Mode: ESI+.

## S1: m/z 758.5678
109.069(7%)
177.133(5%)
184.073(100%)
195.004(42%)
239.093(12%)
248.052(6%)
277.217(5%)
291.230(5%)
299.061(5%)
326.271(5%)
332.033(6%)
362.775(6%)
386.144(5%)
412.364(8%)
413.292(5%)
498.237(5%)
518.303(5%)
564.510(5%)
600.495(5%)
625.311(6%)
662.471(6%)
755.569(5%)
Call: Fragments are those of a phosphatidylcholine. Mass fits PC 34:2, C42H80NO8P, as [M+H]+. Eluted at 419 s.
Peak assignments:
- m/z 564.510 C32H71NO4P+
- m/z 291.230 C19H31O2+
- m/z 277.217 C18H29O2+
- m/z 248.052 C5H15NO8P+
- m/z 239.093 C15H13NO2+•
- m/z 195.004 C5H8O6P+
- m/z 184.073 C5H15NO4P+

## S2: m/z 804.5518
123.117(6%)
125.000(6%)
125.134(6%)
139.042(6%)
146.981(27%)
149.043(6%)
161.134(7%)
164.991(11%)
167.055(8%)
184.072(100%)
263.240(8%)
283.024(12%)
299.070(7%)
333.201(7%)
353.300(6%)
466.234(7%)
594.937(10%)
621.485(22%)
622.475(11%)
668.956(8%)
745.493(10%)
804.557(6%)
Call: Lipid PC 38:7 (C46H78NO8P, [M+H]+); chains and positions are not fixed. Confidence 0.92. Eluted at 488 s.
Peak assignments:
- m/z 804.557 C46H79NO8P+ precursor
- m/z 466.234 C24H37NO6P+
- m/z 184.072 C9H12O4+•
- m/z 125.000 C2H6O4P+
- m/z 123.117 C9H15+

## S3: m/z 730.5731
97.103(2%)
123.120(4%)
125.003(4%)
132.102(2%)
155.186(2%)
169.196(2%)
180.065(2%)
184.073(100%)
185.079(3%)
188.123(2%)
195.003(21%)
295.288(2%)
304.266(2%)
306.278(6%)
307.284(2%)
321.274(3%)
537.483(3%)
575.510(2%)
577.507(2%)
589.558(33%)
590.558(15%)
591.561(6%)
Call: The ion is C41H81NO7P+. Likely class: Glycerophospholipids. Confidence 0.99. Eluted at 501 s.
Peak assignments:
- m/z 589.558 C39H73O3+
- m/z 306.278 C20H36NO+
- m/z 184.073 C5H15NO4P+

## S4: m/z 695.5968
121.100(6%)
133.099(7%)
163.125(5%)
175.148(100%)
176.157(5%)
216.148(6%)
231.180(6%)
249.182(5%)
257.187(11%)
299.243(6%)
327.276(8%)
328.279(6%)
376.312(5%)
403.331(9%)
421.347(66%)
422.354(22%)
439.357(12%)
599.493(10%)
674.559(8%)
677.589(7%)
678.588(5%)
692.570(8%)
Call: The ion is C46H79O4+. Confidence 0.97. Eluted at 607 s.
Peak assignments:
- m/z 677.589 C46H77O3+ loss of H2O
- m/z 439.357 C30H47O2+
- m/z 422.354 C30H46O+•
- m/z 421.347 C30H45O+
- m/z 175.148 C13H19+

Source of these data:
Mass spectrometer: maXis
Method: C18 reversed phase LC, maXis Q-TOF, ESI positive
Run type: blank
Dataset: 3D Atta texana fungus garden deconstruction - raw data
Keywords: Atta texana, Fungus-growing Atta texana
Repository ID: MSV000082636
